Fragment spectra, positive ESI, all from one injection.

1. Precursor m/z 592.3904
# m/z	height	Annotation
89.060	10000	C4H9O2+
133.086	7427
99.080	2710
575.364	2129	C26H55O13+ loss of NH3
177.112	1893	C8H17O4+
87.044	1531	C4H7O2+
143.107	706
81.070	677
283.175	561
239.149	441
131.070	432	C6H11O3+
195.123	424
231.159	408
327.202	344
113.096	336
187.133	322
151.097	257
107.070	242
ID: Level 3: related to the [M+NH4]+ ion of dodecaethylene glycol, OCCOCCOCCOCCOCCOCCOCCOCCOCCOCCOCCOCCO, with +C2H4 (+28.0313 Da). (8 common, 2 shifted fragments) Formula C26H54O13, [M+NH4]+. The link is tentative. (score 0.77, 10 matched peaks). Observed at 5.4 min.

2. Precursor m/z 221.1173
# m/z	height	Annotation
221.117	10000	C13H17O3+ (precursor)
161.096	8906	C11H13O+ loss of C2H4O2
175.112	7827	C12H15O+ loss of CH2O2
203.107	6860	C13H15O2+ loss of H2O
133.101	4670
119.086	3940	C9H11+
99.044	3491	C5H7O2+
163.112	3440	C11H15O+ loss of C2H2O2
105.070	3342	C8H9+
157.101	3164	C12H13+ loss of CH2O2 + H2O
179.107	2988	C11H15O2+ loss of C2H2O
109.065	2443	C7H9O+
163.075	2380	C10H11O2+ loss of C3H6O
149.096	2363
147.117	2313	C11H15+ loss of C2H2O3
203.069	2280
93.070	2249	C7H9+
121.065	2175	C8H9O+
ID: Ion formula C13H17O3+; adduct and structure open. Estimated probability 1.00. Observed at 5.4 min.

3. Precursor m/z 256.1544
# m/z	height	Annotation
239.128	10000	C13H19O4+ loss of NH3
221.117	6538	C13H17O3+ loss of H2O + NH3
203.107	3645	C13H15O2+ loss of 2 H2O + NH3
175.112	2642	C12H15O+ loss of CH7NO3
193.122	2578	C12H17O2+ loss of CH5NO2
161.096	1565	C11H13O+ loss of C2H9NO3
179.107	1229
99.044	1208	C5H7O2+
256.154	1033	C13H22NO4+ (precursor)
177.127	1003	C12H17O+ loss of CH5NO3
133.101	733
157.101	407	C12H13+ loss of CH9NO4
119.086	368	C9H11+
147.117	307	C11H15+
122.105	286
121.101	195
143.086	177	C11H11+
105.070	164	C8H9+
ID: Level 3: related to the [M+NH4]+ ion of Ambrosic acid, C=C(C(=O)O)C1CC2(C)C(=O)CCC23OC1CC3C, with -C2H2 (-26.0157 Da). (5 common, 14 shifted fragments) That gives C13H18O4 ([M+NH4]+). Most simply C2H2 fewer, position undetermined. The formula is firmer than the structure. Observed at 5.4 min.

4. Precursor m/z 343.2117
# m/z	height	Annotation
179.107	10000	C11H15O2+
205.122	9380
289.179	8691	C18H25O3+ loss of 3 H2O
149.096	8330
251.128	7725
221.154	7559	C14H21O2+
307.190	7344	C18H27O4+ loss of 2 H2O
139.075	7231	C8H11O2+
217.159	7070	C15H21O+
107.086	6777	C8H11+
245.154	6104	C16H21O2+ loss of C2H10O4
165.091	5830	C10H13O2+
159.117	5806	C12H15+
233.117	5801
263.164	5073	C16H23O3+ loss of C2H8O3
187.112	4883	C13H15O+
261.185	4849	C17H25O2+ loss of CH6O4
267.159	4822	C15H23O4+ loss of C3H8O2
ID: Ion formula C18H31O6+; adduct and structure open. Estimated probability 1.00. Observed at 5.5 min.

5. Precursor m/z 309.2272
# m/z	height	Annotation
99.044	10000	C5H7O2+
117.091	7783	C6H13O2+
175.112	4399
109.065	4321	C7H9O+
123.080	3535
193.122	3284	C12H17O2+
291.159	3088
135.080	3086
151.075	2605	C9H11O2+
125.060	2096	C7H9O2+
181.086	2069
273.149	1909
121.065	1802	C8H9O+
95.049	1547	C6H7O+
153.091	1538	C9H13O2+
231.138	1396
175.133	1345	C9H19O3+
157.101	1265	C12H13+
ID: C15H33O6+; most likely C15H32O6 as [M+H]+. No structure assigned. Estimated probability 0.93. Observed at 5.5 min.

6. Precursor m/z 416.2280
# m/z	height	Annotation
265.144	10000	C15H21O4+
99.044	7041	C5H7O2+
247.133	3735
183.102	3420	C10H15O3+
381.193	3347
283.154	3049	C15H23O5+
363.181	2815	C20H27O6+ loss of 2 H2O + NH3
205.122	1921	C13H17O2+
139.075	1836	C8H11O2+
109.065	1814	C7H9O+
165.091	1747	C10H13O2+
229.123	1636
95.049	1560	C6H7O+
345.170	1544	C20H25O5+ loss of H9NO3
181.086	1475	C10H13O3+
153.091	1203	C9H13O2+
137.096	1199	C9H13O+
123.080	1155
ID: C20H34NO8+; most likely C20H30O8 as [M+NH4]+. No structure assigned. Estimated probability 0.97. Observed at 5.5 min.

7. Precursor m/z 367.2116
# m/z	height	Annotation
99.044	10000	C5H7O2+
205.122	6914	C13H17O2+
223.133	5635	C13H19O3+
349.202	5601	C20H29O5+ loss of H2O
109.065	5391	C7H9O+
331.191	5039	C20H27O4+ loss of 2 H2O
85.065	3931	C5H9O+
175.112	3242	C12H15O+
165.091	3225	C10H13O2+
167.107	3201	C10H15O2+
95.049	3071	C6H7O+
135.081	2996
149.096	2910
123.081	2886
139.075	2703	C8H11O2+
193.122	2617	C12H17O2+
153.091	2607	C9H13O2+
93.070	2539	C7H9+
ID: Ion formula C20H31O6+; adduct and structure open. Estimated probability 0.97. Observed at 5.5 min.

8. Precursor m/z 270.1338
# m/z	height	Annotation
235.097	10000	C13H15O4+ loss of H2O + NH3
253.107	7466	C13H17O5+ loss of NH3
193.086	3860	C11H13O3+ loss of C2H7NO2
123.044	3604	C7H7O2+
207.102	2365	C12H15O3+ loss of CH5NO2
189.091	2095	C12H13O2+ loss of CH7NO3
217.086	1344	C13H13O3+ loss of 2 H2O + NH3
125.060	933	C7H9O2+
270.134	798	C13H20NO5+ (precursor)
235.131	608
97.065	580	C6H9O+
137.060	473	C8H9O2+
253.143	448
217.121	428
165.091	421	C10H13O2+
161.096	415	C11H13O+
199.075	412	C13H11O2+ loss of H9NO3
171.080	375
ID: C13H20NO5+; most likely C13H16O5 as [M+NH4]+. No structure assigned. Estimated probability 1.00. Observed at 5.5 min.

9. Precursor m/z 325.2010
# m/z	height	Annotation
99.044	10000	C5H7O2+
205.122	9604	C13H17O2+
149.096	9487
107.086	8320	C8H11+
307.154	8037
289.144	7705
109.065	6660	C7H9O+
179.107	6494	C11H15O2+
289.180	6074	C18H25O3+ loss of 2 H2O
135.081	6045
187.112	5776
159.117	5752	C12H15+
165.091	5610	C10H13O2+
233.117	5396
271.170	5049	C18H23O2+ loss of 3 H2O
133.101	4858
93.070	4712	C7H9+
217.159	4663	C15H21O+
ID: Ion formula C18H29O5+; adduct and structure open. Estimated probability 1.00. Observed at 5.5 min.

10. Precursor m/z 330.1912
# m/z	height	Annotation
183.102	10000	C10H15O3+
277.144	9512	C16H21O4+ loss of 2 H2O + NH3
295.154	8716	C16H23O5+ loss of H2O + NH3
99.044	3833	C5H7O2+
249.149	2976	C15H21O3+ loss of CH7NO3
259.133	2742	C16H19O3+ loss of H9NO3
167.107	2659	C10H15O2+
127.075	2632	C7H11O2+
165.091	2588	C10H13O2+
267.159	2335	C15H23O4+ loss of CH5NO2
109.065	2214	C7H9O+
231.138	2104	C15H19O2+ loss of CH9NO4
153.091	2003	C9H13O2+
313.165	1986	C16H25O6+ loss of NH3
123.080	1631
295.118	1548
179.107	1525	C11H15O2+
235.133	1501	C14H19O3+ loss of C2H9NO3
ID: C16H28NO6+; most likely C16H24O6 as [M+NH4]+. No structure assigned. Estimated probability 1.00. Observed at 5.5 min.

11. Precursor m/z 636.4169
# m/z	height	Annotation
89.060	10000	C4H9O2+
133.086	7778
99.081	2448	C6H11O+
177.112	2018	C8H17O4+
619.390	1677	C28H59O14+ loss of NH3
87.044	1594	C4H7O2+
143.107	815	C8H15O2+
81.070	660	C6H9+
283.175	639	C12H27O7+
239.149	594	C10H23O6+
131.070	534	C6H11O3+
187.133	410	C10H19O3+
113.096	372
221.139	355
195.123	300
175.097	276
231.159	257
327.202	222
ID: C28H62NO14+; most likely C28H58O14 as [M+NH4]+. No structure assigned. Estimated probability 0.99. Observed at 5.6 min.

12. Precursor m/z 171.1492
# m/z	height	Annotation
171.149	10000	C9H19N2O+ (precursor)
89.071	7485	C3H9N2O+ loss of C6H10
83.086	1328	C6H11+ loss of C3H8N2O
153.091	1312
111.080	1192	C7H11O+ loss of C2H8N2
135.080	444
93.070	438	C7H9+ loss of C2H10N2O
100.112	421	C6H14N+ loss of C3H5NO
107.086	406	C8H11+ loss of CH8N2O
108.089	339
98.105	334
126.099	326
95.049	204
125.096	196
79.054	193
84.089	168
125.116	152
136.084	146
ID: C9H19N2O+; most likely C9H18N2O as [M+H]+. No structure assigned. Estimated probability 0.97. Observed at 5.6 min.

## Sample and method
Source given for the study: environmental samples
MS platform: Q Exactive
Study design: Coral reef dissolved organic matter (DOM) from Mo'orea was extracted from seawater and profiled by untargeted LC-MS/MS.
Setting: coral reef, Mo'orea
Material: seawater DOM (PPL extract)
Method: Q Exactive LC-MS/MS, PPL extract
Study: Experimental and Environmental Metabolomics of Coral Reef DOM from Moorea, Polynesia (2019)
